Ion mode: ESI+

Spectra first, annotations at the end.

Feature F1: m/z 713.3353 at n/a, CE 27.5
m/z: 79.0552 height: 1 / m/z: 95.0500 height: 1 / m/z: 203.0527 height: 2 ann: C6H12NaO6+ / m/z: 259.0780 height: 2 / m/z: 287.0547 height: 1
m/z: 315.1933 height: 1 ann: C18H28NaO3+ / m/z: 331.1007 height: 1 / m/z: 347.0956 height: 1 ann: C12H20NaO10+ / m/z: 365.1058 height: 2 ann: C12H22NaO11+ / m/z: 371.2169 height: 1
m/z: 389.2295 height: 4 ann: C21H34NaO5+ / m/z: 421.1308 height: 1 / m/z: 493.1575 height: 1 / m/z: 551.2825 height: 22 ann: C27H44NaO10+ / m/z: 552.2863 height: 2
m/z: 713.3340 height: 100 ann: precursor
Feature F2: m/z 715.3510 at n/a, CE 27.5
m/z: 185.0420 height: 2 ann: C6H10NaO5+ / m/z: 201.0365 height: 2 ann: C6H10NaO6+ / m/z: 203.0526 height: 2 ann: C6H12NaO6+ / m/z: 259.0791 height: 3 ann: C9H16NaO7+ / m/z: 317.0857 height: 1 ann: C11H18NaO9+
m/z: 319.1003 height: 2 ann: C11H20NaO9+ / m/z: 331.0992 height: 2 / m/z: 347.0946 height: 4 ann: C12H20NaO10+ / m/z: 363.0903 height: 2 ann: C12H20NaO11+ / m/z: 365.1049 height: 4
m/z: 391.2457 height: 1 ann: C21H36NaO5+ / m/z: 415.1964 height: 1 ann: C20H31O9+ / m/z: 421.1313 height: 2 ann: C15H26NaO12+ / m/z: 483.2176 height: 1 / m/z: 493.1527 height: 4 ann: C18H30NaO14+
m/z: 507.1689 height: 1 ann: C19H32NaO14+ / m/z: 521.1852 height: 1 ann: C20H34NaO14+ / m/z: 535.2005 height: 1 ann: C21H36NaO14+ / m/z: 553.2978 height: 14 ann: C27H46NaO10+ / m/z: 577.2457 height: 1
m/z: 645.2715 height: 1 / m/z: 715.3502 height: 100 ann: precursor
Feature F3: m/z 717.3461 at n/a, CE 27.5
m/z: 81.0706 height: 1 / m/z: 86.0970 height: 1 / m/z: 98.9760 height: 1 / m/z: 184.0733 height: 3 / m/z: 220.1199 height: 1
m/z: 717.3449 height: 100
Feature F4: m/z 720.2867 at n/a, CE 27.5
m/z: 65.0394 height: 3 / m/z: 81.0341 height: 4 ann: C5H5O+ / m/z: 85.0290 height: 4 / m/z: 95.0496 height: 2 / m/z: 137.0598 height: 8 ann: C8H9O2+
m/z: 140.0468 height: 6 / m/z: 151.0754 height: 4 ann: C9H11O2+ / m/z: 153.0547 height: 3 / m/z: 155.0702 height: 2 / m/z: 163.0754 height: 2
m/z: 171.0655 height: 4 ann: C8H11O4+ / m/z: 177.0909 height: 4 / m/z: 181.0495 height: 100 ann: C9H9O4+ / m/z: 182.0528 height: 2 / m/z: 199.0600 height: 7 ann: C9H11O5+
m/z: 325.0916 height: 4 ann: C15H17O8+ / m/z: 331.1537 height: 8 ann: C19H23O5+ / m/z: 343.1025 height: 8 ann: C15H19O9+
Feature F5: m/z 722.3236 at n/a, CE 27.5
m/z: 71.0500 height: 2 / m/z: 79.0549 height: 5 ann: C6H7+ / m/z: 81.0706 height: 2 / m/z: 93.0704 height: 5 ann: C7H9+ / m/z: 95.0497 height: 6 ann: C6H7O+
m/z: 95.0860 height: 2 / m/z: 97.0289 height: 3 / m/z: 105.0703 height: 4 / m/z: 109.0651 height: 3 / m/z: 111.0808 height: 13 ann: C7H11O+
m/z: 121.1014 height: 4 ann: C9H13+ / m/z: 123.0807 height: 2 / m/z: 127.0391 height: 59 ann: C6H7O3+ / m/z: 133.0650 height: 3 / m/z: 149.0962 height: 3
m/z: 151.0390 height: 3 / m/z: 151.0754 height: 5 ann: C9H11O2+ / m/z: 179.0703 height: 16 ann: C10H11O3+ / m/z: 197.0809 height: 100 ann: C10H13O4+
Feature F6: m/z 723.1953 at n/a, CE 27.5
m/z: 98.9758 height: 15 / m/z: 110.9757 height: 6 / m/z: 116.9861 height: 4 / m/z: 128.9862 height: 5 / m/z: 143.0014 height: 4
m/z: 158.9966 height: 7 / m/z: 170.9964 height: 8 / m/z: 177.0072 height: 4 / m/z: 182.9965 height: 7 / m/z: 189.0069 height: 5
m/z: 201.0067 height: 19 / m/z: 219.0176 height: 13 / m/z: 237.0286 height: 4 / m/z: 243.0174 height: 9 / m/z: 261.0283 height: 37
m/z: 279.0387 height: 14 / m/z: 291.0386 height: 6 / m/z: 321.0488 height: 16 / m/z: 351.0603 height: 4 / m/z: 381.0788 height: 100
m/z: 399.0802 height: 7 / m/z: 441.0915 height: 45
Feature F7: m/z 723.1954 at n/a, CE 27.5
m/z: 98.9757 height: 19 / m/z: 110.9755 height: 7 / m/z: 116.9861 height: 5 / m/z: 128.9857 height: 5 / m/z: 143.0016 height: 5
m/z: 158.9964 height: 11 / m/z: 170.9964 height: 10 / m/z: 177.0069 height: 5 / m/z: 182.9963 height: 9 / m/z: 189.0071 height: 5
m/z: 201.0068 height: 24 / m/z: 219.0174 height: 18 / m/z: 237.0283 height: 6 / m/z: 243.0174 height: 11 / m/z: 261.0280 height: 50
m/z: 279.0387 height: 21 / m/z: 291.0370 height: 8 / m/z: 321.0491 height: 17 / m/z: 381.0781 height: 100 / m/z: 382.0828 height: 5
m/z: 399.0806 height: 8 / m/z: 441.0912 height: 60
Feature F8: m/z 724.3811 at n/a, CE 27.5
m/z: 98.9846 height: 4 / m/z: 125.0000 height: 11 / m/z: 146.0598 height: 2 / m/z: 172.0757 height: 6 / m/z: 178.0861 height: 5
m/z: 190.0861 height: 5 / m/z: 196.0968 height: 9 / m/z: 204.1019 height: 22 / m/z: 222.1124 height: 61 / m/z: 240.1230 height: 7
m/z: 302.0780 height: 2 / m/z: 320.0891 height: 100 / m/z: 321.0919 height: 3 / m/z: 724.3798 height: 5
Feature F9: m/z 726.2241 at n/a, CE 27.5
m/z: 67.0550 height: 17 ann: C5H7+ / m/z: 83.0498 height: 60 ann: C5H7O+ / m/z: 85.0290 height: 22 ann: C4H5O2+ / m/z: 93.0340 height: 39 ann: C6H5O+ / m/z: 111.0444 height: 100 ann: C6H7O2+
m/z: 121.0286 height: 21 ann: C7H5O2+ / m/z: 129.0547 height: 51 ann: C6H9O3+ / m/z: 139.0390 height: 61 ann: C7H7O3+ / m/z: 157.0497 height: 54 ann: C7H9O4+ / m/z: 163.0390 height: 64 ann: C9H7O3+
m/z: 175.0602 height: 75 ann: C7H11O5+ / m/z: 223.0757 height: 15 ann: C15H11O2+ / m/z: 251.0703 height: 36 ann: C16H11O3+ / m/z: 269.0809 height: 26 ann: C16H13O4+ / m/z: 273.0605 height: 40 ann: C11H13O8+
m/z: 279.0651 height: 58 ann: C17H11O4+ / m/z: 297.0757 height: 49 ann: C17H13O5+ / m/z: 307.0600 height: 19 ann: C18H11O5+ / m/z: 325.0706 height: 45 ann: C18H13O6+ / m/z: 447.1134 height: 19 ann: C18H23O13+
m/z: 499.1233 height: 62 ann: C25H23O11+ / m/z: 517.1337 height: 20 ann: C25H25O12+
Feature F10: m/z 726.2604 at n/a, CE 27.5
m/z: 79.0548 height: 3 / m/z: 91.0547 height: 8 ann: C7H7+ / m/z: 95.0497 height: 5 ann: C6H7O+ / m/z: 107.0495 height: 9 ann: C7H7O+ / m/z: 109.0287 height: 9 ann: C6H5O2+
m/z: 119.0494 height: 21 ann: C8H7O+ / m/z: 135.0441 height: 7 ann: C8H7O2+ / m/z: 137.0597 height: 3 / m/z: 139.0388 height: 4 ann: C7H7O3+ / m/z: 147.0440 height: 100 ann: C9H7O2+
m/z: 149.0596 height: 3 / m/z: 151.0390 height: 4 ann: C8H7O3+ / m/z: 159.0441 height: 3 / m/z: 165.0547 height: 42 ann: C9H9O3+ / m/z: 167.0702 height: 4 ann: C9H11O3+
m/z: 177.0546 height: 10 ann: C10H9O3+ / m/z: 191.0703 height: 8 ann: C11H11O3+ / m/z: 209.0807 height: 10 ann: C11H13O4+ / m/z: 211.0964 height: 3 / m/z: 303.0860 height: 4
m/z: 321.0965 height: 4 / m/z: 515.1541 height: 12
Feature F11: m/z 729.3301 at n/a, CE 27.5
m/z: 79.0548 height: 1 ann: C6H7+ / m/z: 92.0529 height: 1 / m/z: 185.0414 height: 1 ann: C6H10NaO5+ / m/z: 203.0536 height: 3 ann: C6H12NaO6+ / m/z: 259.0794 height: 2 ann: C9H16NaO7+
m/z: 269.1057 height: 1 / m/z: 331.1000 height: 1 ann: C12H20NaO9+ / m/z: 347.0955 height: 2 ann: C12H20NaO10+ / m/z: 365.1058 height: 3 ann: C12H22NaO11+ / m/z: 387.1661 height: 1 ann: C18H27O9+
m/z: 387.2115 height: 13 ann: C30H27+ / m/z: 405.2253 height: 2 ann: C21H34NaO6+ / m/z: 421.1301 height: 2 / m/z: 455.1898 height: 2 ann: C20H32NaO10+ / m/z: 469.2041 height: 6 ann: C21H34NaO10+
m/z: 493.1525 height: 4 ann: C18H30NaO14+ / m/z: 535.1992 height: 1 ann: C21H36NaO14+ / m/z: 549.2698 height: 7 / m/z: 567.2775 height: 5 ann: C27H44NaO11+ / m/z: 631.2624 height: 4 ann: C29H43O15+ loss of C4H11NaO
m/z: 711.3169 height: 11 / m/z: 729.3289 height: 100 ann: precursor
Feature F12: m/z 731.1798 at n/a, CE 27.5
m/z: 163.0390 height: 7 ann: C9H7O3+ / m/z: 215.0526 height: 4 ann: C7H12NaO6+ / m/z: 377.0842 height: 100 ann: C16H18NaO9+ / m/z: 378.0863 height: 3
Feature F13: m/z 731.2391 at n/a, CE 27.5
m/z: 69.0343 height: 5 ann: C4H5O+ / m/z: 79.0549 height: 7 ann: C6H7+ / m/z: 81.0341 height: 4 ann: C5H5O+ / m/z: 93.0705 height: 5 ann: C7H9+ / m/z: 95.0497 height: 65 ann: C6H7O+
m/z: 97.0289 height: 10 ann: C5H5O2+ / m/z: 103.0548 height: 5 ann: C8H7+ / m/z: 107.0495 height: 53 ann: C7H7O+ / m/z: 109.0288 height: 32 ann: C6H5O2+ / m/z: 121.0650 height: 11 ann: C8H9O+
m/z: 123.0443 height: 15 ann: C7H7O2+ / m/z: 125.0235 height: 39 ann: C6H5O3+ / m/z: 125.0598 height: 4 / m/z: 127.0394 height: 5 ann: C6H7O3+ / m/z: 149.0597 height: 19 ann: C9H9O2+
m/z: 151.0390 height: 100 ann: C8H7O3+ / m/z: 153.0546 height: 12 ann: C8H9O3+ / m/z: 177.0546 height: 31 ann: C10H9O3+ / m/z: 195.0652 height: 88 ann: C10H11O4+ / m/z: 213.0757 height: 17 ann: C10H13O5+
m/z: 339.1073 height: 9 ann: C16H19O8+ / m/z: 357.1178 height: 13 ann: C16H21O9+
Feature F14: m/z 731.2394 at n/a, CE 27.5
m/z: 69.0344 height: 4 / m/z: 79.0548 height: 7 ann: C6H7+ / m/z: 93.0705 height: 5 ann: C7H9+ / m/z: 95.0496 height: 71 ann: C6H7O+ / m/z: 97.0289 height: 10 ann: C5H5O2+
m/z: 103.0546 height: 6 ann: C8H7+ / m/z: 107.0495 height: 51 ann: C7H7O+ / m/z: 109.0287 height: 24 ann: C6H5O2+ / m/z: 121.0650 height: 10 ann: C8H9O+ / m/z: 123.0442 height: 15 ann: C7H7O2+
m/z: 125.0235 height: 30 ann: C6H5O3+ / m/z: 125.0596 height: 5 ann: C7H9O2+ / m/z: 127.0390 height: 5 ann: C6H7O3+ / m/z: 135.0440 height: 4 ann: C8H7O2+ / m/z: 149.0597 height: 18 ann: C9H9O2+
m/z: 151.0390 height: 100 ann: C8H7O3+ / m/z: 153.0547 height: 11 ann: C8H9O3+ / m/z: 177.0546 height: 28 ann: C10H9O3+ / m/z: 195.0651 height: 85 ann: C10H11O4+ / m/z: 213.0756 height: 24 ann: C10H13O5+
m/z: 339.1073 height: 8 ann: C16H19O8+ / m/z: 357.1181 height: 6 ann: C16H21O9+
Feature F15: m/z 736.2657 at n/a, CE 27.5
m/z: 79.0549 height: 2 / m/z: 85.0291 height: 3 / m/z: 95.0497 height: 4 ann: C6H7O+ / m/z: 97.0289 height: 3 / m/z: 105.0704 height: 3
m/z: 109.0652 height: 3 / m/z: 111.0808 height: 11 ann: C7H11O+ / m/z: 127.0391 height: 53 ann: C6H7O3+ / m/z: 133.0649 height: 2 / m/z: 151.0389 height: 2
m/z: 151.0754 height: 4 / m/z: 153.0546 height: 3 / m/z: 163.0390 height: 3 / m/z: 179.0703 height: 13 ann: C10H11O3+ / m/z: 181.0495 height: 36 ann: C9H9O4+
m/z: 197.0809 height: 100 ann: C10H13O4+ / m/z: 198.0845 height: 2
Feature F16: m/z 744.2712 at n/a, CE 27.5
m/z: 79.0549 height: 10 ann: C6H7+ / m/z: 91.0548 height: 8 ann: C7H7+ / m/z: 95.0497 height: 5 ann: C6H7O+ / m/z: 103.0547 height: 6 ann: C8H7+ / m/z: 107.0495 height: 36 ann: C7H7O+
m/z: 119.0494 height: 14 ann: C8H7O+ / m/z: 121.0650 height: 4 ann: C8H9O+ / m/z: 131.0492 height: 5 ann: C9H7O+ / m/z: 147.0441 height: 100 ann: C9H7O2+ / m/z: 149.0599 height: 5 ann: C9H9O2+
m/z: 165.0549 height: 9 ann: C9H9O3+ / m/z: 167.0704 height: 38 ann: C9H11O3+ / m/z: 177.0546 height: 6 ann: C10H9O3+ / m/z: 199.0391 height: 6 ann: C12H7O3+ / m/z: 209.0808 height: 48 ann: C11H13O4+
m/z: 217.0497 height: 5 ann: C12H9O4+ / m/z: 231.0623 height: 6 / m/z: 267.1015 height: 6 ann: C17H15O3+ / m/z: 283.0962 height: 5 ann: C17H15O4+ / m/z: 323.0916 height: 7 ann: C19H15O5+
m/z: 339.1071 height: 4 / m/z: 547.1813 height: 9 ann: C27H31O12+
Feature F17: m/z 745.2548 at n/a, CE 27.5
m/z: 69.0343 height: 8 ann: C4H5O+ / m/z: 79.0549 height: 9 ann: C6H7+ / m/z: 95.0497 height: 59 ann: C6H7O+ / m/z: 97.0290 height: 9 ann: C5H5O2+ / m/z: 103.0547 height: 6 ann: C8H7+
m/z: 107.0496 height: 60 ann: C7H7O+ / m/z: 109.0288 height: 41 ann: C6H5O2+ / m/z: 121.0650 height: 13 ann: C8H9O+ / m/z: 123.0443 height: 15 ann: C7H7O2+ / m/z: 125.0235 height: 41 ann: C6H5O3+
m/z: 127.0390 height: 5 ann: C6H7O3+ / m/z: 135.0441 height: 6 ann: C8H7O2+ / m/z: 149.0597 height: 22 ann: C9H9O2+ / m/z: 151.0390 height: 100 ann: C8H7O3+ / m/z: 153.0548 height: 10 ann: C8H9O3+
m/z: 165.0548 height: 9 ann: C9H9O3+ / m/z: 167.0705 height: 5 ann: C9H11O3+ / m/z: 177.0547 height: 44 ann: C10H9O3+ / m/z: 195.0652 height: 97 ann: C10H11O4+ / m/z: 209.0808 height: 5 ann: C11H13O4+
m/z: 339.1073 height: 11 ann: C16H19O8+ / m/z: 357.1180 height: 19 ann: C16H21O9+
Feature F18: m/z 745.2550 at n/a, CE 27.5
m/z: 69.0343 height: 7 ann: C4H5O+ / m/z: 79.0549 height: 10 ann: C6H7+ / m/z: 93.0704 height: 6 ann: C7H9+ / m/z: 95.0497 height: 65 ann: C6H7O+ / m/z: 97.0289 height: 12 ann: C5H5O2+
m/z: 103.0547 height: 7 ann: C8H7+ / m/z: 107.0496 height: 65 ann: C7H7O+ / m/z: 109.0288 height: 43 ann: C6H5O2+ / m/z: 121.0650 height: 14 ann: C8H9O+ / m/z: 123.0443 height: 15 ann: C7H7O2+
m/z: 125.0235 height: 40 ann: C6H5O3+ / m/z: 127.0392 height: 6 ann: C6H7O3+ / m/z: 149.0598 height: 22 ann: C9H9O2+ / m/z: 151.0390 height: 99 ann: C8H7O3+ / m/z: 153.0545 height: 8 ann: C8H9O3+
m/z: 165.0549 height: 11 ann: C9H9O3+ / m/z: 177.0547 height: 41 ann: C10H9O3+ / m/z: 195.0652 height: 100 ann: C10H11O4+ / m/z: 209.0809 height: 7 ann: C11H13O4+ / m/z: 213.0757 height: 8 ann: C10H13O5+
m/z: 339.1073 height: 9 ann: C16H19O8+ / m/z: 357.1181 height: 16 ann: C16H21O9+
Feature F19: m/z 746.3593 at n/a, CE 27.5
m/z: 69.0343 height: 8 ann: C4H5O+ / m/z: 79.0549 height: 10 ann: C6H7+ / m/z: 81.0705 height: 100 ann: C6H9+ / m/z: 95.0497 height: 12 ann: C6H7O+ / m/z: 95.0860 height: 14 ann: C7H11+
m/z: 97.0290 height: 10 ann: C5H5O2+ / m/z: 109.0287 height: 19 ann: C6H5O2+ / m/z: 117.0702 height: 11 ann: C9H9+ / m/z: 121.0286 height: 16 ann: C7H5O2+ / m/z: 127.0391 height: 18 ann: C6H7O3+
m/z: 137.1325 height: 17 ann: C10H17+ / m/z: 139.0389 height: 13 ann: C7H7O3+ / m/z: 145.0648 height: 18 ann: C10H9O+ / m/z: 149.0234 height: 9 ann: C8H5O3+ / m/z: 163.0753 height: 9 ann: C10H11O2+
m/z: 173.0598 height: 19 ann: C11H9O2+ / m/z: 191.0703 height: 17 ann: C11H11O3+ / m/z: 219.0651 height: 14 ann: C12H11O4+ / m/z: 237.0755 height: 18 ann: C12H13O5+ / m/z: 363.1072 height: 10 ann: C18H19O8+
m/z: 381.1178 height: 15 ann: C18H21O9+ / m/z: 395.1332 height: 10
Feature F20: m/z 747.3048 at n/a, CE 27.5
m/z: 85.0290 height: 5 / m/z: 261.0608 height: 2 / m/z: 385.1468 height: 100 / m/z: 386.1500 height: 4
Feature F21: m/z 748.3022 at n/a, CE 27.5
m/z: 69.0343 height: 6 ann: C4H5O+ / m/z: 79.0549 height: 8 ann: C6H7+ / m/z: 81.0341 height: 7 ann: C5H5O+ / m/z: 81.0705 height: 36 ann: C6H9+ / m/z: 95.0861 height: 12 ann: C7H11+
m/z: 97.0290 height: 7 ann: C5H5O2+ / m/z: 105.0703 height: 34 ann: C8H9+ / m/z: 109.0287 height: 6 ann: C6H5O2+ / m/z: 109.0651 height: 77 ann: C7H9O+ / m/z: 123.0807 height: 15 ann: C8H11O+
m/z: 127.0389 height: 6 ann: C6H7O3+ / m/z: 133.0649 height: 44 ann: C9H9O+ / m/z: 137.0597 height: 16 ann: C8H9O2+ / m/z: 151.0753 height: 52 ann: C9H11O2+ / m/z: 161.0597 height: 68 ann: C10H9O2+
m/z: 179.0703 height: 87 ann: C10H11O3+ / m/z: 193.0860 height: 62 ann: C11H13O3+ / m/z: 197.0808 height: 100 ann: C10H13O4+ / m/z: 215.0913 height: 11 ann: C10H15O5+ / m/z: 323.1121 height: 9
m/z: 341.1231 height: 31 ann: C16H21O8+ / m/z: 359.1338 height: 25 ann: C16H23O9+
Feature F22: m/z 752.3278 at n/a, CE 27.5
m/z: 91.0548 height: 13 ann: C7H7+ / m/z: 131.0492 height: 9 ann: C9H7O+ / m/z: 137.0598 height: 100 ann: C8H9O2+ / m/z: 149.0599 height: 8 ann: C9H9O2+ / m/z: 151.0755 height: 17 ann: C9H11O2+
m/z: 161.0598 height: 31 ann: C10H9O2+ / m/z: 163.0751 height: 10 ann: C10H11O2+ / m/z: 175.0754 height: 18 ann: C11H11O2+ / m/z: 189.0908 height: 18 ann: C12H13O2+ / m/z: 207.1014 height: 13 ann: C12H15O3+
m/z: 219.1019 height: 15 ann: C13H15O3+ / m/z: 253.0860 height: 9 ann: C16H13O3+ / m/z: 265.0861 height: 9 ann: C17H13O3+ / m/z: 273.1133 height: 9 ann: C16H17O4+ / m/z: 285.1136 height: 12 ann: C17H17O4+
m/z: 297.1125 height: 14 ann: C18H17O4+ / m/z: 327.1233 height: 9 ann: C19H19O5+ / m/z: 329.1393 height: 14 ann: C19H21O5+ / m/z: 355.1539 height: 19 ann: C21H23O5+ / m/z: 367.1541 height: 26 ann: C22H23O5+
m/z: 397.1646 height: 64 ann: C23H25O6+ / m/z: 415.1765 height: 9 ann: C23H27O7+
Feature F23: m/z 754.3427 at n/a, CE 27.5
m/z: 91.0547 height: 6 ann: C7H7+ / m/z: 94.0417 height: 3 / m/z: 103.0545 height: 3 / m/z: 119.0493 height: 4 ann: C8H7O+ / m/z: 122.0365 height: 7
m/z: 131.0491 height: 7 ann: C9H7O+ / m/z: 135.0440 height: 4 / m/z: 137.0597 height: 100 ann: C8H9O2+ / m/z: 149.0596 height: 4 / m/z: 151.0753 height: 18 ann: C9H11O2+
m/z: 153.0546 height: 4 ann: C8H9O3+ / m/z: 161.0597 height: 5 ann: C10H9O2+ / m/z: 163.0753 height: 12 ann: C10H11O2+ / m/z: 175.0753 height: 5 ann: C11H11O2+ / m/z: 253.0860 height: 3
m/z: 265.0858 height: 5 ann: C17H13O3+ / m/z: 283.0963 height: 5 ann: C17H15O4+ / m/z: 285.1126 height: 6 ann: C17H17O4+ / m/z: 287.1278 height: 4 / m/z: 297.1122 height: 9 ann: C18H17O4+
m/z: 309.1126 height: 4 ann: C19H17O4+ / m/z: 311.1274 height: 4
Feature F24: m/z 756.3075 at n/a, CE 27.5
m/z: 69.0343 height: 37 ann: C4H5O+ / m/z: 81.0342 height: 48 ann: C5H5O+ / m/z: 95.0497 height: 71 ann: C6H7O+ / m/z: 97.0289 height: 49 ann: C5H5O2+ / m/z: 107.0495 height: 43 ann: C7H7O+
m/z: 109.0287 height: 92 ann: C6H5O2+ / m/z: 117.0702 height: 63 ann: C9H9+ / m/z: 121.0286 height: 100 ann: C7H5O2+ / m/z: 121.0650 height: 29 ann: C8H9O+ / m/z: 123.0443 height: 31 ann: C7H7O2+
m/z: 127.0391 height: 62 ann: C6H7O3+ / m/z: 139.0389 height: 69 ann: C7H7O3+ / m/z: 145.0648 height: 85 ann: C10H9O+ / m/z: 149.0233 height: 41 ann: C8H5O3+ / m/z: 163.0754 height: 43 ann: C10H11O2+
m/z: 167.0340 height: 29 ann: C8H7O4+ / m/z: 173.0598 height: 92 ann: C11H9O2+ / m/z: 191.0702 height: 79 ann: C11H11O3+ / m/z: 219.0651 height: 64 ann: C12H11O4+ / m/z: 237.0756 height: 74 ann: C12H13O5+
m/z: 363.1071 height: 41 ann: C18H19O8+ / m/z: 381.1178 height: 52 ann: C18H21O9+
Feature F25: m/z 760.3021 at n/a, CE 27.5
m/z: 81.0343 height: 8 ann: C5H5O+ / m/z: 85.0291 height: 8 ann: C4H5O2+ / m/z: 107.0496 height: 9 ann: C7H7O+ / m/z: 115.0546 height: 5 ann: C9H7+ / m/z: 117.0702 height: 13 ann: C9H9+
m/z: 145.0649 height: 30 ann: C10H9O+ / m/z: 155.0604 height: 6 / m/z: 156.0570 height: 6 / m/z: 159.0806 height: 5 ann: C11H11O+ / m/z: 167.0704 height: 39 ann: C9H11O3+
m/z: 173.0599 height: 64 ann: C11H9O2+ / m/z: 187.0754 height: 5 ann: C12H11O2+ / m/z: 190.0625 height: 35 ann: C11H10O3+• / m/z: 203.0705 height: 6 ann: C12H11O3+ / m/z: 205.0860 height: 100 ann: C12H13O3+
m/z: 217.0860 height: 41 ann: C13H13O3+ / m/z: 235.0965 height: 32 ann: C13H15O4+ / m/z: 247.0965 height: 6 ann: C14H15O4+ / m/z: 265.1071 height: 64 ann: C14H17O5+ / m/z: 330.1098 height: 8
m/z: 383.1493 height: 11 ann: C22H23O6+ / m/z: 401.1596 height: 22 ann: C22H25O7+

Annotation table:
F1 (713.3353): Ion C33H54NaO15+, likely [M+Na]+ of C33H54O15; structure open.
F2 (715.3510): Ion C33H56NaO15+, likely [M+Na]+ of C33H56O15; structure open.
F3 (717.3461): Unknown.
F4 (720.2867): Ion C35H46NO15+, likely [M+NH4]+ of C35H42O15; structure open.
Chance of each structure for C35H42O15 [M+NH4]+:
  COc1cc(C2Oc3c(OC)cc(CCCO)cc3C2COC2OC(COC(=O)c3cc(OC)c(O)c(OC)c3)C(O)C(O)C2O)ccc1O (in silico) 0.15
  COc1cc(C2Oc3c(OC)cc(CCCO)cc3C2CO)ccc1OC1OC(COC(=O)c2cc(OC)c(O)c(OC)c2)C(O)C(O)C1O (in silico) 0.06
  something else 0.79
F5 (722.3236): Ion C32H52NO17+, likely [M+NH4]+ of C32H48O17; structure open.
Chance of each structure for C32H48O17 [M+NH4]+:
  CC(=CCO)CCC=C(C)C(=O)OCC1OC(OC2OC=C(C(=O)OC3COC(O)(CO)C(O)C3O)C3CCC(C)(O)C23)C(O)C(O)C1O 0.29
  C=CC(C)(O)CCC=C(C)C(=O)OCC1OC(OC2OC=C(C(=O)OC3COC(O)(CO)C(O)C3O)C3CCC(C)(O)C23)C(O)C(O)C1O 0.12
  something else 0.59
F6 (723.1953): Unassigned.
F7 (723.1954): No annotation.
F8 (724.3811): No confident match or formula.
F9 (726.2241): Ion formula C32H40NO18+; adduct and structure open.
F10 (726.2604): Ion C33H44NO17+, likely [M+NH4]+ of C33H40O17; structure open.
F11 (729.3301): Ion C33H54NaO16+, likely [M+Na]+ of C33H54O16; structure open.
F12 (731.1798): Ion formula C32H36NaO18+; adduct and structure open. Class: Organooxygen compounds.
F13 (731.2391): Tentative composition C32H43O19+.
F14 (731.2394): Tentative composition C32H43O19+.
F15 (736.2657): Tentative composition C31H46NO19+.
Chance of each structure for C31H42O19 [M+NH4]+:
  C=CC1C(OC2OC(CO)C(O)C(O)C2O)OC=C(C(=O)O)C1CCOC(=O)c1cc(OC)c(OC2OC(CO)C(O)C(O)C2O)c(OC)c1 0.14
  something else 0.86
F16 (744.2712): Ion C33H46NO18+, likely [M+NH4]+ of C33H42O18; structure open.
F17 (745.2548): Ion formula C33H45O19+; adduct and structure open.
F18 (745.2550): Ion formula C33H45O19+; adduct and structure open.
F19 (746.3593): Ion C35H56NO16+, likely [M+NH4]+ of C35H52O16; structure open.
F20 (747.3048): Not annotated.
F21 (748.3022): Ion C33H50NO18+, likely [M+NH4]+ of C33H46O18; structure open. Class: Prenol lipids.
F22 (752.3278): Ion C40H50NO13+, likely [M+NH4]+ of C40H46O13; structure open.
F23 (754.3427): Ion C40H52NO13+, likely [M+NH4]+ of C40H48O13; structure open.
F24 (756.3075): Ion C35H50NO17+, likely [M+NH4]+ of C35H46O17; structure open.
F25 (760.3021): [M+NH4]+ of Eleutheroside E (C34H46O18); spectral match. COc1cc(C2OCC3C(c4cc(OC)c(OC5OC(CO)C(O)C(O)C5O)c(OC)c4)OCC23)cc(OC)c1OC1OC(CO)C(O)C(O)C1O Stereochemistry is not determined. (Lignans, neolignans and related compounds > Lignan glycosides)
